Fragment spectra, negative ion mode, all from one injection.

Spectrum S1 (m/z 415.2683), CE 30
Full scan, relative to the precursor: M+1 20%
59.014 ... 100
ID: Ion formula C22H39O7-; adduct and structure open. This ion alone may not settle the call. Confidence 0.91. RT = 4.2 min.
Assigned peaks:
59.014 = C2H3O2-

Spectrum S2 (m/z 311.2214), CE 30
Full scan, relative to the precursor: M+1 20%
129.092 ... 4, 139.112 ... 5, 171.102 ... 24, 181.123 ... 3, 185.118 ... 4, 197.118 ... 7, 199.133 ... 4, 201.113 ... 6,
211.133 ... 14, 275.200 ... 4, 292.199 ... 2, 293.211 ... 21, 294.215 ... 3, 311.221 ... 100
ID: Ion formula C18H31O4-; adduct and structure open. Confidence 1.00. RT = 4.4 min.
Assigned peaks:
129.092 = C7H13O2- loss of C11H18O2
139.112 = C9H15O- loss of C9H16O3
171.102 = C9H15O3- loss of C9H16O
181.123 = C11H17O2- loss of C7H14O2
185.118 = C10H17O3- loss of C8H14O
197.118 = C11H17O3- loss of C7H14O
199.133 = C11H19O3- loss of C7H12O
201.113 = C10H17O4- loss of C8H14
211.133 = C12H19O3- loss of C6H12O
275.200 = C18H27O2- loss of 2 H2O
293.211 = C18H29O3- loss of H2O
311.221 = C18H31O4- (precursor)

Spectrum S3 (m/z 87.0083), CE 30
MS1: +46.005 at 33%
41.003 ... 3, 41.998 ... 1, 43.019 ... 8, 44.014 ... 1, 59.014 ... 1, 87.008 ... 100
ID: Ion formula C3H3O3-; adduct and structure open. Confidence 1.00. RT = 4.3 min.
Assigned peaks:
41.003 = C2HO- loss of CH2O2
43.019 = C2H3O- loss of CO2
59.014 = C2H3O2- loss of CO
87.008 = C3H3O3- (precursor)

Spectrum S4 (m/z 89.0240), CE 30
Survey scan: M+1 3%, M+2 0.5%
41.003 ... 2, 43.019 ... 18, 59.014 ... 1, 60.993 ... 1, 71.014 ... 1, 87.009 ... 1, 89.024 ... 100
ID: Ion formula C3H5O3-; adduct and structure open. May be an in-source fragment. Confidence 1.00. RT = 4.3 min.
Assigned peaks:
41.003 = C2HO- loss of CH4O2
43.019 = C2H3O- loss of CH2O2
60.993 = CHO3- loss of C2H4
71.014 = C3H3O2- loss of H2O
89.024 = C3H5O3- (precursor)

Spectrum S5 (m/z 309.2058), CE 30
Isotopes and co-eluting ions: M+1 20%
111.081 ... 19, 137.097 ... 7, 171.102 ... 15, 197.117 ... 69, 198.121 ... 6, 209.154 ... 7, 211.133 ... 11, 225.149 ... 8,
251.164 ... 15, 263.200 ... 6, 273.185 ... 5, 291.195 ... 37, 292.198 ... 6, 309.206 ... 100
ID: Ion formula C18H29O4-; adduct and structure open. Confidence 1.00. RT = 4.2 min.
Assigned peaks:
111.081 = C7H11O- loss of C11H18O3
137.097 = C9H13O- loss of C9H16O3
171.102 = C9H15O3- loss of C9H14O
197.117 = C11H17O3- loss of C7H12O
209.154 = C13H21O2- loss of C5H8O2
211.133 = C12H19O3- loss of C6H10O
225.149 = C13H21O3- loss of C5H8O
251.164 = C15H23O3- loss of C3H6O
263.200 = C17H27O2- loss of CH2O2
273.185 = C18H25O2- loss of 2 H2O
291.195 = C18H27O3- loss of H2O
309.206 = C18H29O4- (precursor)

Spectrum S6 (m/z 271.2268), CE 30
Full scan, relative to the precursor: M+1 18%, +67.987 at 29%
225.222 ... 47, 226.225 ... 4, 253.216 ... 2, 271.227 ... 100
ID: Ion formula C16H31O3-; adduct and structure open. Class: Fatty Acyls. Confidence 1.00. RT = 4.4 min.
Assigned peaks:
225.222 = C15H29O- loss of CH2O2
271.227 = C16H31O3- (precursor)

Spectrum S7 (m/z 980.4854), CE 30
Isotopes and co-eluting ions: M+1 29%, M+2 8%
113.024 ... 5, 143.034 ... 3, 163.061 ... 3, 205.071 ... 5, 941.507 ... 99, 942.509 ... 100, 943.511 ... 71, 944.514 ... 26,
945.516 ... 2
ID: No confident match or formula. RT = 4.3 min

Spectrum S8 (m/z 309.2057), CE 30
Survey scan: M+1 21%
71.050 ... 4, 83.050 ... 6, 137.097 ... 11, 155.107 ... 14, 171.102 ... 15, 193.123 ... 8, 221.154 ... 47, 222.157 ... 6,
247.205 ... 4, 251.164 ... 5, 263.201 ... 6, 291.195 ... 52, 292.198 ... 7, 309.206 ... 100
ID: Ion formula C18H29O4-; adduct and structure open. Confidence 1.00. RT = 4.4 min.
Assigned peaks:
71.050 = C4H7O-
83.050 = C5H7O-
137.097 = C9H13O- loss of C9H16O3
155.107 = C9H15O2- loss of C9H14O2
171.102 = C9H15O3- loss of C9H14O
193.123 = C12H17O2- loss of C6H12O2
221.154 = C14H21O2- loss of C4H8O2
247.205 = C17H27O- loss of CH2O3
251.164 = C15H23O3- loss of C3H6O
263.201 = C17H27O2- loss of CH2O2
291.195 = C18H27O3- loss of H2O
309.206 = C18H29O4- (precursor)

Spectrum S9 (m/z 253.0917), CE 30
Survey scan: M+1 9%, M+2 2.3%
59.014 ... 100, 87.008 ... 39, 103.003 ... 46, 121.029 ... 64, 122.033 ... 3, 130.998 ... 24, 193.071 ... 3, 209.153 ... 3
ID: Ion formula C9H17O8-; adduct and structure open. Confidence 0.99. RT = 4.3 min.
Assigned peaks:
59.014 = C2H3O2- loss of C7H14O6
87.008 = C3H3O3- loss of C6H14O5
103.003 = C3H3O4- loss of C6H14O4
121.029 = C7H5O2- loss of C2H12O6
130.998 = C4H3O5- loss of C5H14O3
Ranked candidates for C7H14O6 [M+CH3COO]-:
Quebrachitol, COC1C(O)C(O)C(O)C(O)C1O, p=10%
Methyl beta-galactoside, COC1OC(CO)C(O)C(O)C1O, p=4%
something else, p=86%

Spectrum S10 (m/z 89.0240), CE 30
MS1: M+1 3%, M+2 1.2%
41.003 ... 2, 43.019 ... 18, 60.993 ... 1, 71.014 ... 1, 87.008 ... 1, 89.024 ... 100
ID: Ion formula C3H5O3-; adduct and structure open. May be an in-source fragment. Confidence 1.00. RT = 4.4 min.
Assigned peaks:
41.003 = C2HO- loss of CH4O2
43.019 = C2H3O- loss of CH2O2
60.993 = CHO3- loss of C2H4
71.014 = C3H3O2- loss of H2O
89.024 = C3H5O3- (precursor)

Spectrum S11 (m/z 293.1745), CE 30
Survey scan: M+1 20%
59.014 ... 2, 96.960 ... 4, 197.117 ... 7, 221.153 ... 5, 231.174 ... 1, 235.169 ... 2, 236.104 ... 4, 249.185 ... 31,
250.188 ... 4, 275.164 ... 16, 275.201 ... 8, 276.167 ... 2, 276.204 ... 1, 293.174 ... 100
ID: Ion formula C17H25O4-; adduct and structure open. May be an in-source fragment. Confidence 1.00. RT = 4.3 min.
Assigned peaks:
59.014 = C2H3O2-
197.117 = C11H17O3- loss of C6H8O
221.153 = C14H21O2- loss of C3H4O2
231.174 = C16H23O- loss of CH2O3
235.169 = C15H23O2- loss of C2H2O2
236.104 = C13H16O4-•
249.185 = C16H25O2- loss of CO2
275.164 = C17H23O3- loss of H2O
293.174 = C17H25O4- (precursor)

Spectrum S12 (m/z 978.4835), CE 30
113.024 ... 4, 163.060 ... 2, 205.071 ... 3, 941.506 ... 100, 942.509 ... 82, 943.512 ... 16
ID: Unknown. RT = 4.3 min

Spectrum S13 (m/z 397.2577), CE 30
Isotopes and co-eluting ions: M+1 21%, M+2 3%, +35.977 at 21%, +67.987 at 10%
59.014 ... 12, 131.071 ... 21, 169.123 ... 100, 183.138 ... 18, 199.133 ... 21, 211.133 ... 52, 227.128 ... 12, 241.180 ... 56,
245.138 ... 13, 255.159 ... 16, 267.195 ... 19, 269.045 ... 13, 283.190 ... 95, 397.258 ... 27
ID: Likely formula C22H38O6 ([M-H]-, ion C22H37O6-). Confidence 0.99. RT = 4.4 min.
Assigned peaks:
59.014 = C2H3O2-
131.071 = C6H11O3-
169.123 = C10H17O2-
183.138 = C11H19O2-
199.133 = C11H19O3- loss of C11H18O3
211.133 = C12H19O3- loss of C10H18O3
227.128 = C12H19O4- loss of C10H18O2
241.180 = C14H25O3- loss of C8H12O3
245.138 = C12H21O5- loss of C10H16O
255.159 = C14H23O4- loss of C8H14O2
267.195 = C16H27O3- loss of C6H10O3
283.190 = C16H27O4- loss of C6H10O2
397.258 = C22H37O6- (precursor)

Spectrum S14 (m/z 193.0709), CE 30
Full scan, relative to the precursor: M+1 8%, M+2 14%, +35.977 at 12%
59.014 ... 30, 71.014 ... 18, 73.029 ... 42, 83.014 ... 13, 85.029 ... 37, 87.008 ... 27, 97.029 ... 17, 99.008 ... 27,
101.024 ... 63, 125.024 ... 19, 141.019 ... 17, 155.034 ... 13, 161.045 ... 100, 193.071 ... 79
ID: Formula C7H14O6, ion [M-H]-. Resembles Quebrachitol (COC1C(O)C(O)C(O)C(O)C1O) but not peak for peak; possibly an isomer. RT = 4.4 min.
Assigned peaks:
59.014 = C2H3O2- loss of C5H10O4
71.014 = C3H3O2- loss of C4H10O4
73.029 = C3H5O2- loss of C4H8O4
83.014 = C4H3O2- loss of C3H10O4
85.029 = C4H5O2- loss of C3H8O4
87.008 = C3H3O3- loss of C4H10O3
97.029 = C5H5O2- loss of C2H8O4
99.008 = C4H3O3- loss of C3H10O3
101.024 = C4H5O3- loss of C3H8O3
125.024 = C6H5O3- loss of CH8O3
141.019 = C6H5O4- loss of CH8O2
161.045 = C6H9O5- loss of CH4O
193.071 = C7H13O6- (precursor)

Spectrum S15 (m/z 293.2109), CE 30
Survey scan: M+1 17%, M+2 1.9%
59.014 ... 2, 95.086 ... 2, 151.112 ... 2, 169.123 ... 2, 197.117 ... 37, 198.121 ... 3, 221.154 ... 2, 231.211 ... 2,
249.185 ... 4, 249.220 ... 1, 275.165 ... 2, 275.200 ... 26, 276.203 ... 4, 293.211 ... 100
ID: Ion formula C18H29O3-; adduct and structure open. Class: Fatty Acyls. Confidence 1.00. RT = 4.3 min.
Assigned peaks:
59.014 = C2H3O2-
95.086 = C7H11- loss of C11H18O3
151.112 = C10H15O- loss of C8H14O2
169.123 = C10H17O2- loss of C8H12O
197.117 = C11H17O3- loss of C7H12
221.154 = C14H21O2- loss of C4H8O
231.211 = C17H27- loss of CH2O3
249.185 = C16H25O2- loss of C2H4O
275.200 = C18H27O2- loss of H2O
293.211 = C18H29O3- (precursor)

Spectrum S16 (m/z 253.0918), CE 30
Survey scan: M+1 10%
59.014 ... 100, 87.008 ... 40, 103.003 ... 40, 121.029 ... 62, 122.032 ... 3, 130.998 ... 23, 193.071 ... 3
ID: Ion formula C9H17O8-; adduct and structure open. Confidence 0.99. RT = 4.4 min.
Assigned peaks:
59.014 = C2H3O2- loss of C7H14O6
87.008 = C3H3O3- loss of C6H14O5
103.003 = C3H3O4- loss of C6H14O4
121.029 = C7H5O2- loss of C2H12O6
130.998 = C4H3O5- loss of C5H14O3
Ranked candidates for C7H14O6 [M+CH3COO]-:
Quebrachitol, COC1C(O)C(O)C(O)C(O)C1O, p=10%
Methyl beta-galactoside, COC1OC(CO)C(O)C(O)C1O, p=4%
something else, p=86%

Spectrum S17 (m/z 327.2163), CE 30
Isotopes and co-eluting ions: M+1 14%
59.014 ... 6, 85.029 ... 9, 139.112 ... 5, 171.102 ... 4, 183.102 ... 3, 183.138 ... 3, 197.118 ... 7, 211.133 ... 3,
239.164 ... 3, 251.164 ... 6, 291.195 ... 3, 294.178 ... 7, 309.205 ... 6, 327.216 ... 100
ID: Likely formula C18H32O5 ([M-H]-, ion C18H31O5-). Confidence 0.98. RT = 4.2 min.
Assigned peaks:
59.014 = C2H3O2-
85.029 = C4H5O2-
139.112 = C9H15O- loss of C9H16O4
171.102 = C9H15O3- loss of C9H16O2
183.102 = C10H15O3- loss of C8H16O2
183.138 = C11H19O2- loss of C7H12O3
197.118 = C11H17O3- loss of C7H14O2
211.133 = C12H19O3- loss of C6H12O2
239.164 = C14H23O3- loss of C4H8O2
251.164 = C15H23O3- loss of C3H8O2
291.195 = C18H27O3- loss of 2 H2O
309.205 = C18H29O4- loss of H2O
327.216 = C18H31O5- (precursor)

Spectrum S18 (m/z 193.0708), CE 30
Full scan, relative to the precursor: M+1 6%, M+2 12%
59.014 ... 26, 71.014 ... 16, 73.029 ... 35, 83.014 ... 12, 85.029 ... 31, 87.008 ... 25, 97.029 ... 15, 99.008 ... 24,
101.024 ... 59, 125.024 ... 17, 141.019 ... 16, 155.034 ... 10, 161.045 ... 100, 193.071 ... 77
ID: [M-H]- of C7H14O6. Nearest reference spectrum Quebrachitol, COC1C(O)C(O)C(O)C(O)C1O; the fit is partial, so an isomer is as likely. RT = 4.3 min.
Assigned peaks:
59.014 = C2H3O2- loss of C5H10O4
71.014 = C3H3O2- loss of C4H10O4
73.029 = C3H5O2- loss of C4H8O4
83.014 = C4H3O2- loss of C3H10O4
85.029 = C4H5O2- loss of C3H8O4
87.008 = C3H3O3- loss of C4H10O3
97.029 = C5H5O2- loss of C2H8O4
99.008 = C4H3O3- loss of C3H10O3
101.024 = C4H5O3- loss of C3H8O3
125.024 = C6H5O3- loss of CH8O3
141.019 = C6H5O4- loss of CH8O2
161.045 = C6H9O5- loss of CH4O
193.071 = C7H13O6- (precursor)

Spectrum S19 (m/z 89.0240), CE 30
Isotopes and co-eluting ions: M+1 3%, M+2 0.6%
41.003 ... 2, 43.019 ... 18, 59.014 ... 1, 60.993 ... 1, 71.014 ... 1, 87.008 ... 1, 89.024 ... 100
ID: Ion formula C3H5O3-; adduct and structure open. Confidence 1.00. RT = 4.2 min.
Assigned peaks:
41.003 = C2HO- loss of CH4O2
43.019 = C2H3O- loss of CH2O2
60.993 = CHO3- loss of C2H4
71.014 = C3H3O2- loss of H2O
89.024 = C3H5O3- (precursor)

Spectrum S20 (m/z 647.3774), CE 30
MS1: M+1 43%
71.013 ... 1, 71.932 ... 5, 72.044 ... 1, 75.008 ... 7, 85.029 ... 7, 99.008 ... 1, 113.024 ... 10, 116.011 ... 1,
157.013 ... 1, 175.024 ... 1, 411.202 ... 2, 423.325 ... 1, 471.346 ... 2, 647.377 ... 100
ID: Formula C36H56O10, ion [M-H]-. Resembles Olean-12-en-28-oic acid, 3-(beta-D-glucopyranuronosyloxy)-23-hydroxy-, (3beta,5xi,9xi,18xi)- (CC1(C)CCC2(C(=O)O)CCC3(C)C(=CCC4C5(C)CCC(OC6OC(C(=O)O)C(O)C(O)C6O)C(C)(CO)C5CCC43C)C2C1) but not peak for peak; possibly an isomer. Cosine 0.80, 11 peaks. RT = 4.2 min.
Assigned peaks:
71.013 = C3H3O2-
75.008 = C2H3O3-
85.029 = C4H5O2-
99.008 = C4H3O3-
113.024 = C5H5O3-
157.013 = C6H5O5-
175.024 = C6H7O6-
423.325 = C29H43O2-
471.346 = C30H47O4- loss of C6H8O6
647.377 = C36H55O10- (precursor)

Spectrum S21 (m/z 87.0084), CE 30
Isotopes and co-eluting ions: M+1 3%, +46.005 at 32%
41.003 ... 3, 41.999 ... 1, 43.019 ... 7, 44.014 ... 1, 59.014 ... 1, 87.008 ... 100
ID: Ion formula C3H3O3-; adduct and structure open. Confidence 1.00. RT = 4.4 min.
Assigned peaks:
41.003 = C2HO- loss of CH2O2
43.019 = C2H3O- loss of CO2
59.014 = C2H3O2- loss of CO
87.008 = C3H3O3- (precursor)

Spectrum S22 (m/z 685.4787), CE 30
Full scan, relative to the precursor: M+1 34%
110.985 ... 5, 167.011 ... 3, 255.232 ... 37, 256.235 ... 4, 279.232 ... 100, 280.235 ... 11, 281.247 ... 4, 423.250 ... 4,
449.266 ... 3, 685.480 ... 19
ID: Likely formula C38H71O8P ([M-H]-, ion C38H70O8P-). Class: Glycerophospholipids. Confidence 1.00. RT = 4.4 min.
Assigned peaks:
110.985 = CH4O4P-
255.232 = C16H31O2-
279.232 = C18H31O2-
685.480 = C38H70O8P- (precursor)
Ranked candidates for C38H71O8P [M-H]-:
CCCCCC=CCC=CCCCCCCCC(=O)OCC(COP(=O)(O)OC)OC(=O)CCCCCCCCCCCCCCC (in silico), p=13%
CCCCCCC=CCCCCCCCC(=O)OCC(COP(=O)(O)OC)OC(=O)CCCCCCCC=CCCCCCCCC, p=11%
CCCCCCCC=CCCCCCCCC(=O)OCC(COP(=O)(O)OC)OC(=O)CCCCCCCC=CCCCCCCC, p=4%
something else, p=72%

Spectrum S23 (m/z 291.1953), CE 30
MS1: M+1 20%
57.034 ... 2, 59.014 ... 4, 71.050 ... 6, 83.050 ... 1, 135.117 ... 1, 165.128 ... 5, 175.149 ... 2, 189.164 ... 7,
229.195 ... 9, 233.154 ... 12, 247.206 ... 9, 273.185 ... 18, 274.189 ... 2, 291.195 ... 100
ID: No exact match. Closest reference: FA 20:4;O ([M-H]- 319.2279), shifted by -28.0313 (-C2H4). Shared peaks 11, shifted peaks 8. So [M-H]- of C18H28O3. Treat the relationship as a lead only. RT = 4.4 min.
Assigned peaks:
57.034 = C3H5O-
59.014 = C2H3O2-
71.050 = C4H7O-
83.050 = C5H7O-
135.117 = C10H15- loss of C8H12O3
175.149 = C13H19- loss of C5H8O3
189.164 = C14H21- loss of C4H6O3
229.195 = C17H25- loss of CH2O3
233.154 = C15H21O2- loss of C3H6O
247.206 = C17H27O- loss of CO2
273.185 = C18H25O2- loss of H2O
291.195 = C18H27O3- (precursor)

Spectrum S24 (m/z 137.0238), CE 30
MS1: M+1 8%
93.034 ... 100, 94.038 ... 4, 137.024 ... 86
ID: Likely formula C7H6O3 ([M-H]-, ion C7H5O3-). Confidence 0.99. RT = 4.4 min.
Assigned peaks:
93.034 = C6H5O- loss of CO2
137.024 = C7H5O3- (precursor)
Ranked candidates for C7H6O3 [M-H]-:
4-Hydroxybenzoic acid, O=C(O)c1ccc(O)cc1, p=24%
Salicylic acid, O=C(O)c1ccccc1O, p=15%
3-oxocyclohexa-1,4-diene-1-carboxylic acid, O=C1C=CCC(C(=O)O)=C1, p=3%
something else, p=58%

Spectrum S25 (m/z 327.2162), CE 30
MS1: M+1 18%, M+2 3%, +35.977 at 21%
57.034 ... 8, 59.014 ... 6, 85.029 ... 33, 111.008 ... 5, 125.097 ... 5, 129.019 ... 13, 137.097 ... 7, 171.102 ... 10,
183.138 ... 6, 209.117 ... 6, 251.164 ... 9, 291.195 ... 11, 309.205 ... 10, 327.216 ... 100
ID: Likely formula C18H32O5 ([M-H]-, ion C18H31O5-). Confidence 0.99. RT = 4.4 min.
Assigned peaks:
57.034 = C3H5O-
59.014 = C2H3O2-
85.029 = C4H5O2-
111.008 = C5H3O3-
125.097 = C8H13O-
129.019 = C5H5O4- loss of C13H26O
137.097 = C9H13O- loss of C9H18O4
171.102 = C9H15O3- loss of C9H16O2
183.138 = C11H19O2- loss of C7H12O3
209.117 = C12H17O3- loss of C6H14O2
251.164 = C15H23O3- loss of C3H8O2
291.195 = C18H27O3- loss of 2 H2O
309.205 = C18H29O4- loss of H2O
327.216 = C18H31O5- (precursor)

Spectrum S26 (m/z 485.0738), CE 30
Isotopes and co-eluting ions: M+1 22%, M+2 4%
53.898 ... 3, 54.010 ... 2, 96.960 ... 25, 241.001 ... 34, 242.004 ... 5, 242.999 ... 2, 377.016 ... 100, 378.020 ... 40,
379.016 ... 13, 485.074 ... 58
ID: Likely formula C20H22O12S ([M-H]-, ion C20H21O12S-). Confidence 0.95. RT = 4.3 min.
Assigned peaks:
96.960 = HO4S-
241.001 = C6H9O8S-
377.016 = C13H13O11S- loss of C7H8O
485.074 = C20H21O12S- (precursor)

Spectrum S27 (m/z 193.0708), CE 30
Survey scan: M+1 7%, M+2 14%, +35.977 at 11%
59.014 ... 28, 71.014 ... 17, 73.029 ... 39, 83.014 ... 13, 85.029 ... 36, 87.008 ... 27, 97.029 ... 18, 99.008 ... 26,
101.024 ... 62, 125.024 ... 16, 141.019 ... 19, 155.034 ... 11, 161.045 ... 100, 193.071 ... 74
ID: [M-H]- of C7H14O6. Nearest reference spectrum Quebrachitol, COC1C(O)C(O)C(O)C(O)C1O; the fit is partial, so an isomer is as likely. RT = 4.2 min.
Assigned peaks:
59.014 = C2H3O2- loss of C5H10O4
71.014 = C3H3O2- loss of C4H10O4
73.029 = C3H5O2- loss of C4H8O4
83.014 = C4H3O2- loss of C3H10O4
85.029 = C4H5O2- loss of C3H8O4
87.008 = C3H3O3- loss of C4H10O3
97.029 = C5H5O2- loss of C2H8O4
99.008 = C4H3O3- loss of C3H10O3
101.024 = C4H5O3- loss of C3H8O3
125.024 = C6H5O3- loss of CH8O3
141.019 = C6H5O4- loss of CH8O2
161.045 = C6H9O5- loss of CH4O
193.071 = C7H13O6- (precursor)

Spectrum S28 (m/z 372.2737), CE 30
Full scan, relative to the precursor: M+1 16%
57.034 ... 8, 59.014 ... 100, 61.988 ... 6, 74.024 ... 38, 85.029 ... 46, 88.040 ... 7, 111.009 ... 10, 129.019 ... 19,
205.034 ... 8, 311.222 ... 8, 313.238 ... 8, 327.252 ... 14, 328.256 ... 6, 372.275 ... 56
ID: Best ion formula, uncertain: C20H38NO5-. Confidence 0.83. RT = 4.3 min.
Assigned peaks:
57.034 = C3H5O-
59.014 = C2H3O2-
74.024 = C2H4NO2-
85.029 = C4H5O2-
88.040 = C3H6NO2-
111.009 = C5H3O3-
129.019 = C5H5O4-
311.222 = C18H31O4- loss of C2H7NO
327.252 = C19H35O4- loss of CH3NO
372.275 = C20H38NO5- (precursor)

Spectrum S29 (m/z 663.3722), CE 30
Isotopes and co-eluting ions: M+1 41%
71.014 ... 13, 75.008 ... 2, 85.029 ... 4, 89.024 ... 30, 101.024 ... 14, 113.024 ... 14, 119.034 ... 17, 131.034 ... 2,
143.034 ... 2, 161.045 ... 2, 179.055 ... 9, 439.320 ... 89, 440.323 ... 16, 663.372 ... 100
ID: [M-H]- of C36H56O11. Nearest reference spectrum Medicagenic acid 3-O-beta-D-glucoside, C1(C)(C(=O)O)C(OC2OC(CO)C(O)C(O)C2O)C(O)CC2(C)C1CCC1(C)C2CC=C2C3CC(C)(C)CCC3(C(=O)O)CCC21C; the fit is partial, so an isomer is as likely. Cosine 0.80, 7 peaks. RT = 4.2 min.
Assigned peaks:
89.024 = C3H5O3-
113.024 = C5H5O3-
161.045 = C6H9O5-
179.055 = C6H11O6-
439.320 = C29H43O3-
663.372 = C36H55O11- (precursor)

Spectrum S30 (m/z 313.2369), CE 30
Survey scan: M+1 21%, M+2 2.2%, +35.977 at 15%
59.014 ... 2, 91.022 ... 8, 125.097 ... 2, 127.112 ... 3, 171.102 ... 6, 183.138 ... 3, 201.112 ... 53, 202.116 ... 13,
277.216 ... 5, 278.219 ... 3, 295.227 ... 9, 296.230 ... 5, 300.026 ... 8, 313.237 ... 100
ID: [M-H]- of C18H34O4. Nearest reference: FA 18:1;O2; the fit is partial. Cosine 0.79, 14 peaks. RT = 4.4 min.
Assigned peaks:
125.097 = C8H13O- loss of C10H20O3
127.112 = C8H15O- loss of C10H18O3
171.102 = C9H15O3- loss of C9H18O
183.138 = C11H19O2- loss of C7H14O2
201.112 = C10H17O4- loss of C8H16
277.216 = C18H29O2- loss of 2 H2O
295.227 = C18H31O3- loss of H2O
313.237 = C18H33O4- (precursor)

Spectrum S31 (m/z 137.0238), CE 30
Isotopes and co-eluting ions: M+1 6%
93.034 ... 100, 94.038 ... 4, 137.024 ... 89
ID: Likely formula C7H6O3 ([M-H]-, ion C7H5O3-). Confidence 0.99. RT = 4.3 min.
Assigned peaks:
93.034 = C6H5O- loss of CO2
137.024 = C7H5O3- (precursor)
Ranked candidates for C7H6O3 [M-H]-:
4-Hydroxybenzoic acid, O=C(O)c1ccc(O)cc1, p=24%
Salicylic acid, O=C(O)c1ccccc1O, p=15%
3-oxocyclohexa-1,4-diene-1-carboxylic acid, O=C1C=CCC(C(=O)O)=C1, p=3%
something else, p=58%

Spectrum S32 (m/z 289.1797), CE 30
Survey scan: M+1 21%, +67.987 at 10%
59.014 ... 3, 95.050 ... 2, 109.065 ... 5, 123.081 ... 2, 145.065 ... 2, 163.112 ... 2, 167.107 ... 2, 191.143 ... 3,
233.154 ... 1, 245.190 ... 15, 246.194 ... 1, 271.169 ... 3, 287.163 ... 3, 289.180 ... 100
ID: Ion formula C18H25O3-; adduct and structure open. Confidence 1.00. RT = 4.2 min.
Assigned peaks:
59.014 = C2H3O2-
95.050 = C6H7O- loss of C12H18O2
109.065 = C7H9O- loss of C11H16O2
123.081 = C8H11O- loss of C10H14O2
145.065 = C10H9O- loss of C8H16O2
163.112 = C11H15O- loss of C7H10O2
167.107 = C10H15O2- loss of C8H10O
191.143 = C13H19O- loss of C5H6O2
233.154 = C15H21O2- loss of C3H4O
245.190 = C17H25O- loss of CO2
271.169 = C18H23O2- loss of H2O
289.180 = C18H25O3- (precursor)

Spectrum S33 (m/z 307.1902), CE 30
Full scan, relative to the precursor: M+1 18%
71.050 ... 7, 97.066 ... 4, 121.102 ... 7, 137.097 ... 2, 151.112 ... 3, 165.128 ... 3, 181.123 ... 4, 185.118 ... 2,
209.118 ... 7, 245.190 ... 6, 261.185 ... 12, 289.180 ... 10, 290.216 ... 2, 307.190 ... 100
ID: Ion formula C18H27O4-; adduct and structure open. Confidence 1.00. RT = 4.4 min.
Assigned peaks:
71.050 = C4H7O-
97.066 = C6H9O-
121.102 = C9H13- loss of C9H14O4
137.097 = C9H13O- loss of C9H14O3
151.112 = C10H15O- loss of C8H12O3
165.128 = C11H17O- loss of C7H10O3
181.123 = C11H17O2- loss of C7H10O2
185.118 = C10H17O3- loss of C8H10O
209.118 = C12H17O3- loss of C6H10O
245.190 = C17H25O- loss of CH2O3
261.185 = C17H25O2- loss of CH2O2
289.180 = C18H25O3- loss of H2O
307.190 = C18H27O4- (precursor)

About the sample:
Organism: Medicago sativa (alfalfa silage)
MS platform: Thermo Orbitrap Exploris 120
Run details: treatment: no inoculation (water spray control); material: alfalfa silage; method: negative mode; chromatography: Reversed phase; Phenomenex Kinetex HILIC (50 x 2.1 mm, 2.6 μm); sample source: CK Silage
Data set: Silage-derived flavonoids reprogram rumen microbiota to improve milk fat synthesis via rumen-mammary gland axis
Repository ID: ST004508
